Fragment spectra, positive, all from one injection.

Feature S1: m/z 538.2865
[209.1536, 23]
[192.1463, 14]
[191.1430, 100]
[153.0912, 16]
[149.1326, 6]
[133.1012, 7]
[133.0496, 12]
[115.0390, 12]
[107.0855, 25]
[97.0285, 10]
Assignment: C24H40O12, [M+NH4]+, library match (level 2). SMILES C1(O)C(OC(C)C=CC2(O)C(C)CC(=O)CC2(C)C)OC(COC2OCC(O)C(O)C2O)C(O)C1O Stereochemistry is not determined. Compound class: Fatty Acyls. Elutes at 130 s.
Peaks:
  97.0285: C5H5O2+
  107.0855: C8H11+
  115.0390: C5H7O3+
  133.0496: C5H9O4+
  133.1012: C10H13+
  149.1326: C11H17+
  153.0912: C9H13O2+
  191.1430: C13H19O+
  209.1536: C13H21O2+

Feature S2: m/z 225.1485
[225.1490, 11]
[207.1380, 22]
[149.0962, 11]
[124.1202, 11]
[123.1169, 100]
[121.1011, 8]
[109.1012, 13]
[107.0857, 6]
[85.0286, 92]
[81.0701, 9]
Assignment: The ion is C13H21O3+. Elutes at 132 s.
Peaks:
  81.0701: C6H9+
  85.0286: C4H5O2+
  107.0857: C8H11+
  109.1012: C8H13+
  121.1011: C9H13+
  123.1169: C9H15+
  149.0962: C10H13O+
  207.1380: C13H19O2+
  225.1490: precursor

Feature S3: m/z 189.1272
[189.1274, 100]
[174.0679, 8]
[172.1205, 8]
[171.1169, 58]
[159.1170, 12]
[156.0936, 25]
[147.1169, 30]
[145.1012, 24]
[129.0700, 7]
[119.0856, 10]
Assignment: The ion is C13H17O+. Elutes at 132 s.
Peaks:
  119.0856: C9H11+
  129.0700: C10H9+
  145.1012: C11H13+
  147.1169: C11H15+
  156.0936: C12H12+•
  159.1170: C12H15+
  171.1169: C13H15+
  189.1274: precursor

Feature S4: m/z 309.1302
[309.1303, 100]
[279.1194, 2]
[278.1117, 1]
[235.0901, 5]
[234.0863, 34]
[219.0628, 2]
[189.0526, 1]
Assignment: C14H22NaO6+; most likely C14H22O6 as [M+Na]+. No structure assigned. Likely class: Benzene and substituted derivatives. Elutes at 134 s.
Possible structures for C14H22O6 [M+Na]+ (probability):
  COc1cc(CCCO)cc(OC)c1OC(CO)CO 48%
  other 52%
Peaks:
  219.0628: C10H12NaO4+
  234.0863: C11H15NaO4+•
  279.1194: C13H20NaO5+
  309.1303: precursor

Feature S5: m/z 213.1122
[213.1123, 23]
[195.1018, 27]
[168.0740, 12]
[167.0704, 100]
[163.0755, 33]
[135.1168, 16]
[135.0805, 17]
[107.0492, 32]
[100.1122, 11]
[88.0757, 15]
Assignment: The ion is C11H17O4+. Likely class: Phenols. Elutes at 135 s.
Peaks:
  107.0492: C7H7O+
  135.0805: C9H11O+
  135.1168: C10H15+
  163.0755: C10H11O2+
  167.0704: C9H11O3+
  195.1018: C11H15O3+
  213.1123: precursor

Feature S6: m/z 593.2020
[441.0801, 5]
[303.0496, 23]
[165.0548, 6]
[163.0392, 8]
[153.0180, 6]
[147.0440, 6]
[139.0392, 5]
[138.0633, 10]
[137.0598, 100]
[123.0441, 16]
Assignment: C32H33O11+; most likely C32H32O11 as [M+H]+. No structure assigned. Elutes at 138 s.
Peaks:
  123.0441: C7H7O2+
  137.0598: C8H9O2+
  139.0392: C7H7O3+
  147.0440: C9H7O2+
  153.0180: C7H5O4+
  163.0392: C9H7O3+
  165.0548: C9H9O3+
  303.0496: C15H11O7+
  441.0801: C22H17O10+

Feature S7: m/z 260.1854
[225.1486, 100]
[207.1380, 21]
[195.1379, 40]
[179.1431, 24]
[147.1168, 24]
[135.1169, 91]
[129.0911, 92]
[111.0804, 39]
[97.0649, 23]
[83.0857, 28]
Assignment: C13H26NO4+; most likely C13H22O4 as [M+NH4]+. No structure assigned. Elutes at 139 s.
Peaks:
  83.0857: C6H11+
  97.0649: C6H9O+
  111.0804: C7H11O+
  129.0911: C7H13O2+
  135.1169: C10H15+
  147.1168: C11H15+
  179.1431: C12H19O+
  195.1379: C12H19O2+
  207.1380: C13H19O2+
  225.1486: C13H21O3+

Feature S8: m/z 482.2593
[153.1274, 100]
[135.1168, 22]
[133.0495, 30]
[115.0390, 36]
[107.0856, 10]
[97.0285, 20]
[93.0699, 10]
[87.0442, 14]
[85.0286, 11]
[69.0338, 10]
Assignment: C21H40NO11+; most likely C21H36O11 as [M+NH4]+. No structure assigned. Elutes at 141 s.
Possible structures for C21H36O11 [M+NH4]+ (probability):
  C=CC1(C)CCC(C(C)(C)OC2OC(COC3OCC(O)(CO)C3O)C(O)C(O)C2O)O1 13%
  CC1(C)C2CCC(O)(COC3OC(COC4OCC(O)(CO)C4O)C(O)C(O)C3O)C1C2 4%
  CC1(C)OC2(C)CCC1CC2OC1OC(COC2OCC(O)(CO)C2O)C(O)C(O)C1O 4%
  Linalool oxide D 3-[apiosyl-(1->6)-glucoside], C=CC1(C)CCC(OC2OC(COC3OCC(O)(CO)C3O)C(O)C(O)C2O)C(C)(C)O1 4%
  other 75%
Peaks:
  69.0338: C4H5O+
  85.0286: C4H5O2+
  87.0442: C4H7O2+
  93.0699: C7H9+
  97.0285: C5H5O2+
  107.0856: C8H11+
  115.0390: C5H7O3+
  133.0495: C5H9O4+
  135.1168: C10H15+
  153.1274: C10H17O+

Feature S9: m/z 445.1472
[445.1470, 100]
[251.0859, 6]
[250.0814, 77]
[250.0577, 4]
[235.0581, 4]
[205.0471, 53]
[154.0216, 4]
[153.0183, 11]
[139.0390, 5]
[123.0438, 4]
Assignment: C21H26NaO9+; most likely C21H26O9 as [M+Na]+. No structure assigned. Elutes at 142 s.
Possible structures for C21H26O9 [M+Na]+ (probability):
  COc1cc(C(=O)C(CO)Oc2c(OC)cc(CC(O)CO)cc2OC)ccc1O (in silico) 11%
  COc1cc(C(=O)C(CO)Oc2c(OC)cc(C(O)CCO)cc2OC)ccc1O (in silico) 5%
  other 84%
Peaks:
  123.0438: C7H7O2+
  139.0390: C7H7O3+
  153.0183: C7H5O4+
  205.0471: C9H10NaO4+
  235.0581: C10H12NaO5+
  250.0814: C11H15NaO5+•
  445.1470: precursor

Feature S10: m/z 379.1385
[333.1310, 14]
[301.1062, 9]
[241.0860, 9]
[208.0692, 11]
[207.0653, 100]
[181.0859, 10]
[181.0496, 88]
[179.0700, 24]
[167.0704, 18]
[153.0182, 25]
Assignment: C19H23O8+; most likely C19H22O8 as [M+H]+. No structure assigned. Elutes at 147 s.
Possible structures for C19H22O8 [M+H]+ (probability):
  COc1cc(C(=O)C(CO)c2cc(OC)c(O)c(OC)c2)cc(OC)c1O 18%
  COc1cc(C(=O)C(CO)Oc2c(OC)cccc2OC)cc(OC)c1O 7%
  other 75%
Peaks:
  153.0182: C7H5O4+
  167.0704: C9H11O3+
  179.0700: C10H11O3+
  181.0496: C9H9O4+
  181.0859: C10H13O3+
  207.0653: C11H11O4+
  241.0860: C15H13O3+
  301.1062: C17H17O5+

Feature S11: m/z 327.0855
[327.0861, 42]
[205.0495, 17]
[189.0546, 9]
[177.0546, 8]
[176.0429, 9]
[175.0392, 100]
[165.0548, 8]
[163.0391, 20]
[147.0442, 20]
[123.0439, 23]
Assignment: The ion is C18H15O6+. Likely class: Flavonoids. Elutes at 148 s.
Peaks:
  123.0439: C7H7O2+
  147.0442: C9H7O2+
  163.0391: C9H7O3+
  165.0548: C9H9O3+
  175.0392: C10H7O3+
  177.0546: C10H9O3+
  189.0546: C11H9O3+
  205.0495: C11H9O4+
  327.0861: precursor

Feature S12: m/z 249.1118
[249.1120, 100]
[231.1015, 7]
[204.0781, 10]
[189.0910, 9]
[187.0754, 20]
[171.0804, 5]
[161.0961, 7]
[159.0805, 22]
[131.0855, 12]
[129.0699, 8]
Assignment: The ion is C14H17O4+. Elutes at 148 s.
Peaks:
  129.0699: C10H9+
  131.0855: C10H11+
  159.0805: C11H11O+
  161.0961: C11H13O+
  171.0804: C12H11O+
  187.0754: C12H11O2+
  189.0910: C12H13O2+
  204.0781: C12H12O3+•
  231.1015: C14H15O3+
  249.1120: precursor

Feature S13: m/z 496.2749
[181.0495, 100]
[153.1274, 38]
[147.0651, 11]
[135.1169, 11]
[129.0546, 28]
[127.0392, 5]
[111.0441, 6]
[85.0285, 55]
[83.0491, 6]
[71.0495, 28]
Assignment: C22H42NO11+; most likely C22H38O11 as [M+NH4]+. No structure assigned. Elutes at 149 s.
Peaks:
  71.0495: C4H7O+
  83.0491: C5H7O+
  85.0285: C4H5O2+
  111.0441: C6H7O2+
  127.0392: C6H7O3+
  129.0546: C6H9O3+
  135.1169: C10H15+
  147.0651: C6H11O4+
  153.1274: C10H17O+
  181.0495: C9H9O4+

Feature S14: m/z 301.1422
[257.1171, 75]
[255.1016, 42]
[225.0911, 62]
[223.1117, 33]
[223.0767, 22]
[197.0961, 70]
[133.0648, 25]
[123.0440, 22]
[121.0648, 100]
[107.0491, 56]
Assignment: The ion is C18H21O4+. Elutes at 149 s.
Peaks:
  107.0491: C7H7O+
  121.0648: C8H9O+
  123.0440: C7H7O2+
  133.0648: C9H9O+
  197.0961: C14H13O+
  223.0767: C15H11O2+
  223.1117: C16H15O+
  225.0911: C15H13O2+
  255.1016: C16H15O3+
  257.1171: C16H17O3+

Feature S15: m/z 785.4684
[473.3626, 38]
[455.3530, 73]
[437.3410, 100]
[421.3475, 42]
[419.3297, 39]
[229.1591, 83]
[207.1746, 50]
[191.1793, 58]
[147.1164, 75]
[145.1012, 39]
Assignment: C41H69O14+; most likely C41H68O14 as [M+H]+. No structure assigned. Elutes at 149 s.
Peaks:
  145.1012: C11H13+
  147.1164: C11H15+
  191.1793: C14H23+
  207.1746: C14H23O+
  229.1591: C16H21O+
  419.3297: C30H43O+
  421.3475: C30H45O+
  437.3410: C30H45O2+
  455.3530: C30H47O3+
  473.3626: C30H49O4+

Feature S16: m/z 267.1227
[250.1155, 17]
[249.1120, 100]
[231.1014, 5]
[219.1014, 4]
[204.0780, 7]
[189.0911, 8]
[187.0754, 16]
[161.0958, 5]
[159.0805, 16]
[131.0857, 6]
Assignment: C14H19O5+; most likely C14H18O5 as [M+H]+. No structure assigned. Elutes at 149 s.
Peaks:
  131.0857: C10H11+
  159.0805: C11H11O+
  161.0958: C11H13O+
  187.0754: C12H11O2+
  189.0911: C12H13O2+
  219.1014: C13H15O3+
  231.1014: C14H15O3+
  249.1120: C14H17O4+

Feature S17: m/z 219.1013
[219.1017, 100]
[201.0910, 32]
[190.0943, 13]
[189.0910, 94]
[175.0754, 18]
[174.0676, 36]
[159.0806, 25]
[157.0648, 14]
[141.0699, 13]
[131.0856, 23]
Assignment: The ion is C13H15O3+. Elutes at 150 s.
Peaks:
  131.0856: C10H11+
  141.0699: C11H9+
  157.0648: C11H9O+
  159.0806: C11H11O+
  174.0676: C11H10O2+•
  175.0754: C11H11O2+
  189.0910: C12H13O2+
  201.0910: C13H13O2+
  219.1017: precursor

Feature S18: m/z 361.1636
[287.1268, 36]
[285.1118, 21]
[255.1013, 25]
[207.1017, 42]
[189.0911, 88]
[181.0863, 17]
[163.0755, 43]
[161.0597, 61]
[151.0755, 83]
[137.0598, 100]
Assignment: The ion is C20H25O6+. Elutes at 151 s.
Peaks:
  137.0598: C8H9O2+
  151.0755: C9H11O2+
  161.0597: C10H9O2+
  163.0755: C10H11O2+
  181.0863: C10H13O3+
  189.0911: C12H13O2+
  207.1017: C12H15O3+
  255.1013: C16H15O3+
  285.1118: C17H17O4+
  287.1268: C17H19O4+

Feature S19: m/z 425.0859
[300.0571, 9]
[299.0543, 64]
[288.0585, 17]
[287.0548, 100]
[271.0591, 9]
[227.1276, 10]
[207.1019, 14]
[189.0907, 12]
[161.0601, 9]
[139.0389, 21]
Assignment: The ion is C22H17O9+. Elutes at 152 s.
Peaks:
  139.0389: C7H7O3+
  161.0601: C10H9O2+
  271.0591: C15H11O5+
  287.0548: C15H11O6+
  299.0543: C16H11O6+

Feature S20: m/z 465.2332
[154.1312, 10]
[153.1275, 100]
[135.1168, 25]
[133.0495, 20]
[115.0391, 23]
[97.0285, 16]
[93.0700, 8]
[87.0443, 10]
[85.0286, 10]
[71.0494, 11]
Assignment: The ion is C21H37O11+. Elutes at 153 s.
Peaks:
  71.0494: C4H7O+
  85.0286: C4H5O2+
  87.0443: C4H7O2+
  93.0700: C7H9+
  97.0285: C5H5O2+
  115.0391: C5H7O3+
  133.0495: C5H9O4+
  135.1168: C10H15+
  153.1275: C10H17O+

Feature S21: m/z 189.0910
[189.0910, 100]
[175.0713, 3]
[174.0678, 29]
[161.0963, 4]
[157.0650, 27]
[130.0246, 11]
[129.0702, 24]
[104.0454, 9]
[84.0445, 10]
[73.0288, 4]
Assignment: The ion is C12H13O2+. Elutes at 155 s.
Peaks:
  73.0288: C3H5O2+
  129.0702: C10H9+
  157.0650: C11H9O+
  161.0963: C11H13O+
  174.0678: C11H10O2+•
  189.0910: precursor

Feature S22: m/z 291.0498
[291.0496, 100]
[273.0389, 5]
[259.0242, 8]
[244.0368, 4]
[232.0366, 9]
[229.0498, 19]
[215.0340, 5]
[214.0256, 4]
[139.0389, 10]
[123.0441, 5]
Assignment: C14H11O7+; most likely C14H10O7 as [M+H]+. No structure assigned. Elutes at 156 s.
Peaks:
  123.0441: C7H7O2+
  139.0389: C7H7O3+
  215.0340: C12H7O4+
  229.0498: C13H9O4+
  232.0366: C12H8O5+•
  244.0368: C13H8O5+•
  259.0242: C13H7O6+
  273.0389: C14H9O6+
  291.0496: precursor

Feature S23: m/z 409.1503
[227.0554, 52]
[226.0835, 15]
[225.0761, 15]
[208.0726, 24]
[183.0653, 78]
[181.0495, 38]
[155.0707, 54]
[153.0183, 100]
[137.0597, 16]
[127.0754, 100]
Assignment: C20H25O9+; most likely C20H24O9 as [M+H]+. No structure assigned. Elutes at 156 s.
Possible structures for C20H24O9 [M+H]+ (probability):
  COc1cc(C(=O)C(CO)Oc2c(OC)cc(CO)cc2OC)cc(OC)c1O (in silico) 11%
  other 89%
Peaks:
  127.0754: C7H11O2+
  137.0597: C8H9O2+
  153.0183: C7H5O4+
  155.0707: C8H11O3+
  181.0495: C9H9O4+
  183.0653: C9H11O4+
  208.0726: C11H12O4+•
  225.0761: C11H13O5+
  226.0835: C11H14O5+•
  227.0554: C10H11O6+

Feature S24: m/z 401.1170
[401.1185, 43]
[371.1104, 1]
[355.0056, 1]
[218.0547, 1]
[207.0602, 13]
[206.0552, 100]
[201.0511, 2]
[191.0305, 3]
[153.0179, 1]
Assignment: C19H22NaO8+; most likely C19H22O8 as [M+Na]+. No structure assigned. Elutes at 156 s.
Possible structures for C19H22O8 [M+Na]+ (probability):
  COc1cc(CO)cc(OC)c1OC(CO)C(O)c1ccc2c(c1)OCO2 (in silico) 6%
  COc1cc(C(=O)C(CO)Oc2c(OC)cc(CO)cc2OC)ccc1O (in silico) 5%
  other 89%
Peaks:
  206.0552: C9H11NaO4+•
  401.1185: precursor

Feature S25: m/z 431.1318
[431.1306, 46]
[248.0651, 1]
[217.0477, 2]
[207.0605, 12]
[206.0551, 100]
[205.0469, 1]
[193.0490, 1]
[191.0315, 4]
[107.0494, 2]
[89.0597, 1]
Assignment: C20H24NaO9+; most likely C20H24O9 as [M+Na]+. No structure assigned. Elutes at 156 s.
Possible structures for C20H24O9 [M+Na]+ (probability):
  COc1cc(C(=O)C(CO)Oc2c(OC)cc(CO)cc2OC)cc(OC)c1O (in silico) 14%
  other 86%
Peaks:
  191.0315: C8H8NaO4+
  206.0551: C9H11NaO4+•
  431.1306: precursor

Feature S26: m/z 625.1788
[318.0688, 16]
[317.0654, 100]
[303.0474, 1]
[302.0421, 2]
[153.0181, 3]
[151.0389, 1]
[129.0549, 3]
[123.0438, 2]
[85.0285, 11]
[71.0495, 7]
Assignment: Level 2: isorhamnetin-3-O-rutinoside | C28H32O16 | [M+H]+ | COc1cc(-c2oc3cc(O)cc(O)c3c(=O)c2OC2OC(COC3OC(C)C(O)C(O)C3O)C(O)C(O)C2O)ccc1O Isomers are not excluded. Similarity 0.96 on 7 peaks. Elutes at 157 s.
Peaks:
  71.0495: C4H7O+
  85.0285: C4H5O2+
  129.0549: C6H9O3+
  317.0654: C16H13O7+

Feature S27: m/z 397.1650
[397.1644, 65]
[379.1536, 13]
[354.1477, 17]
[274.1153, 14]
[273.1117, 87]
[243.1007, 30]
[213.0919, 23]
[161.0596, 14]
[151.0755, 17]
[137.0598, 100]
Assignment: The ion is C23H25O6+. Elutes at 158 s.
Peaks:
  137.0598: C8H9O2+
  151.0755: C9H11O2+
  161.0596: C10H9O2+
  213.0919: C14H13O2+
  243.1007: C15H15O3+
  273.1117: C16H17O4+
  354.1477: C21H22O5+•
  379.1536: C23H23O5+
  397.1644: precursor

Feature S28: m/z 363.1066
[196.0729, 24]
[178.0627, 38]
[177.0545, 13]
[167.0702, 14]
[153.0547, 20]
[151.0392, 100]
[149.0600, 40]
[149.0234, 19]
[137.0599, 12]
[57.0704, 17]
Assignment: C18H19O8+; most likely C18H18O8 as [M+H]+. No structure assigned. Elutes at 158 s.
Possible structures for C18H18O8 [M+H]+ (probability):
  COc1cc(C(=O)C(CO)Oc2ccc(C(=O)O)cc2OC)ccc1O (in silico) 21%
  other 79%
Peaks:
  57.0704: C4H9+
  137.0599: C8H9O2+
  149.0234: C8H5O3+
  149.0600: C9H9O2+
  151.0392: C8H7O3+
  153.0547: C8H9O3+
  167.0702: C9H11O3+
  177.0545: C10H9O3+
  178.0627: C10H10O3+•
  196.0729: C10H12O4+•

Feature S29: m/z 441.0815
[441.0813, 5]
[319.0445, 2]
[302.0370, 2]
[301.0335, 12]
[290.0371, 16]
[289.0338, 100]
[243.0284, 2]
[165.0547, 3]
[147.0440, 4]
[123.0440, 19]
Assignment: The ion is C22H17O10+. Elutes at 159 s.
Peaks:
  123.0440: C7H7O2+
  147.0440: C9H7O2+
  289.0338: C14H9O7+
  301.0335: C15H9O7+
  441.0813: precursor

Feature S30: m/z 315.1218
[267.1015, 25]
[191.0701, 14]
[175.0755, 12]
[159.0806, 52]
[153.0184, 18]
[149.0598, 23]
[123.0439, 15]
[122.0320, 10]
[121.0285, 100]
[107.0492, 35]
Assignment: The ion is C18H19O5+. Elutes at 159 s.
Peaks:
  107.0492: C7H7O+
  121.0285: C7H5O2+
  123.0439: C7H7O2+
  149.0598: C9H9O2+
  153.0184: C7H5O4+
  159.0806: C11H11O+
  175.0755: C11H11O2+
  191.0701: C11H11O3+
  267.1015: C17H15O3+

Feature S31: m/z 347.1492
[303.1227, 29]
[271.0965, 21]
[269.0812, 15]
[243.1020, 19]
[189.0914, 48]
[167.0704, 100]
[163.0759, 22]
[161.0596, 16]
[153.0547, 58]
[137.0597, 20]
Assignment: The ion is C19H23O6+. Elutes at 160 s.
Peaks:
  137.0597: C8H9O2+
  153.0547: C8H9O3+
  161.0596: C10H9O2+
  163.0759: C10H11O2+
  167.0704: C9H11O3+
  189.0914: C12H13O2+
  243.1020: C15H15O3+
  269.0812: C16H13O4+
  271.0965: C16H15O4+
  303.1227: C17H19O5+

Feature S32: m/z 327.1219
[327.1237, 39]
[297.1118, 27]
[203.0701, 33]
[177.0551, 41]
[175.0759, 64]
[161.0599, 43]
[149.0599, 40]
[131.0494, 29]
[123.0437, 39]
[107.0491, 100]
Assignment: The ion is C19H19O5+. Elutes at 161 s.
Peaks:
  107.0491: C7H7O+
  123.0437: C7H7O2+
  131.0494: C9H7O+
  149.0599: C9H9O2+
  161.0599: C10H9O2+
  175.0759: C11H11O2+
  177.0551: C10H9O3+
  203.0701: C12H11O3+
  297.1118: C18H17O4+
  327.1237: precursor

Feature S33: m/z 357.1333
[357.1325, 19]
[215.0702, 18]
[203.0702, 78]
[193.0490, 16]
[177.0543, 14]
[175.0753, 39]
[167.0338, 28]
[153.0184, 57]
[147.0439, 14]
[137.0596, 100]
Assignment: C20H21O6+; most likely C20H20O6 as [M+H]+. No structure assigned. Elutes at 162 s.
Peaks:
  137.0596: C8H9O2+
  147.0439: C9H7O2+
  153.0184: C7H5O4+
  167.0338: C8H7O4+
  175.0753: C11H11O2+
  177.0543: C10H9O3+
  193.0490: C10H9O4+
  203.0702: C12H11O3+
  215.0702: C13H11O3+
  357.1325: precursor

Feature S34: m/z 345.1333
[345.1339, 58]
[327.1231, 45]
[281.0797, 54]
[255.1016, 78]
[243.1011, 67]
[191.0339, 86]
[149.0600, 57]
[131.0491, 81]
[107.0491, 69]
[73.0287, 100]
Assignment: C19H21O6+; most likely C19H20O6 as [M+H]+. No structure assigned. Elutes at 162 s.
Possible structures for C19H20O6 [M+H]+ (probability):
  Chushizisin f, COc1cc(C(=O)CCO)cc2c1OC(c1ccc(O)cc1)C2CO 21%
  other 79%
Peaks:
  73.0287: C3H5O2+
  107.0491: C7H7O+
  131.0491: C9H7O+
  149.0600: C9H9O2+
  191.0339: C10H7O4+
  243.1011: C15H15O3+
  255.1016: C16H15O3+
  281.0797: C17H13O4+
  327.1231: C19H19O5+
  345.1339: precursor

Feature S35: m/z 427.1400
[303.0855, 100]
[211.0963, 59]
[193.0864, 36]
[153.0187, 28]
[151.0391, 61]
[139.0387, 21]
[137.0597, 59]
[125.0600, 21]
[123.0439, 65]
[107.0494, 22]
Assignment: C23H23O8+; most likely C23H22O8 as [M+H]+. No structure assigned. Elutes at 164 s.
Peaks:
  107.0494: C7H7O+
  123.0439: C7H7O2+
  125.0600: C7H9O2+
  137.0597: C8H9O2+
  139.0387: C7H7O3+
  151.0391: C8H7O3+
  153.0187: C7H5O4+
  193.0864: C11H13O3+
  211.0963: C11H15O4+
  303.0855: C16H15O6+

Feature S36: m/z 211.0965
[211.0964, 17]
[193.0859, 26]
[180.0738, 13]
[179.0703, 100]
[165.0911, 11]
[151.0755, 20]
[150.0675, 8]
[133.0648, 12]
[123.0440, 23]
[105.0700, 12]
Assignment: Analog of 2-(2-acetyl-3-hydroxy-5-methoxyphenyl)acetic acid (COc1cc(O)c(C(C)=O)c(CC(=O)O)c1); mass difference -13.9793, +H2 -O. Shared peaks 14, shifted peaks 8. Formula C11H14O4, [M+H]+. The formula is firmer than the structure. Possibly an in-source product of S35. Elutes at 164 s.
Peaks:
  105.0700: C8H9+
  123.0440: C7H7O2+
  133.0648: C9H9O+
  151.0755: C9H11O2+
  165.0911: C10H13O2+
  179.0703: C10H11O3+
  193.0859: C11H13O3+
  211.0964: precursor

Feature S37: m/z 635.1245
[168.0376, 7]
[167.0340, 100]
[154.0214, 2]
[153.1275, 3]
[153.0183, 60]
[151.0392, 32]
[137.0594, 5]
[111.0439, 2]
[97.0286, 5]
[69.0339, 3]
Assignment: The ion is C28H27O17+. Elutes at 165 s.
Peaks:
  97.0286: C5H5O2+
  137.0594: C8H9O2+
  151.0392: C8H7O3+
  153.0183: C7H5O4+
  167.0340: C8H7O4+

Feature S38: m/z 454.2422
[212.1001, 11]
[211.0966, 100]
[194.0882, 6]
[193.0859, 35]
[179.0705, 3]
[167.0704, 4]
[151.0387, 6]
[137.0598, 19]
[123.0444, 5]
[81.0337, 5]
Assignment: C23H36NO8+; most likely C23H32O8 as [M+NH4]+. No structure assigned. Elutes at 166 s.
Peaks:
  81.0337: C5H5O+
  123.0444: C7H7O2+
  137.0598: C8H9O2+
  151.0387: C8H7O3+
  193.0859: C11H13O3+
  211.0966: C11H15O4+

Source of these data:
Organism: Mus musculus
Instrument: Q Exactive
Study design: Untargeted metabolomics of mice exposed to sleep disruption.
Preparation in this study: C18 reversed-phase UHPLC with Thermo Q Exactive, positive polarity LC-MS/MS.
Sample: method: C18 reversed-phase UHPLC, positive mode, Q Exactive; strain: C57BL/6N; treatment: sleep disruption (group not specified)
Title: ONR MouseStudy
Keywords: Sleep disruption
